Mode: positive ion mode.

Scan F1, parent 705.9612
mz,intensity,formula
140.076,7,
144.072,7,
183.951,7,
227.990,6,
383.911,8,
393.974,8,
566.833,8,
582.028,10,
602.018,20,
603.032,8,
622.015,8,
644.013,100,
659.953,6,C13H14FKN7O17P2+ (loss of CH2O2)
677.993,11,
ID: Ion C14H16FKN7O19P2+; neutral C14H16FN7O19P2, RDBE 11; structure open. tR 1.1 min.

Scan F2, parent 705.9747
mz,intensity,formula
155.090,7,C9H15S+
267.949,7,
290.087,8,
345.858,9,C3HKNO12S2+
349.014,7,
582.007,8,
601.920,8,
602.023,27,C17H22FKNO17S+
616.188,8,
622.023,17,C18H21FNO18S2+ (loss of CHKO2)
644.014,100,
645.015,8,
664.643,8,
705.980,27,C19H22FKNO20S2+ precursor
ID: C19H22FKNO20S2+ fits the precursor and fragments; [M+K]+ of C19H22FNO20S2. Structure not assigned. tR 2.4 min.

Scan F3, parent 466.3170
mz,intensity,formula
158.086,11,
159.120,9,
209.132,7,C16H17+
213.169,7,
227.147,12,
319.242,8,C24H31+
337.254,27,C24H33O+
412.287,100,C26H38NO3+ (loss of 3 H2O)
413.290,39,
430.296,81,C26H40NO4+ (loss of 2 H2O)
431.299,20,
448.310,14,
449.305,9,
464.280,22,
ID: Tentative: glycocholic acid (C26H43NO6, [M+H]+), C1C(O)C2C(CC(O)C3(C)C(C(C)CCC(=O)NCC(=O)O)CCC23)C2(C)CCC(O)CC12, or a close isomer. (Lipids and lipid-like molecules > Steroids and steroid derivatives). tR 4.1 min.

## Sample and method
Organism: Homo sapiens
Instrument: impact
Sample metadata: method: C18 reverse phase, ESI positive, Maxis Impact HD; clinical group: healthy; extract: ethanol-water (9:1); time: day 6; material: feces
Dataset: Malawi Legume Study
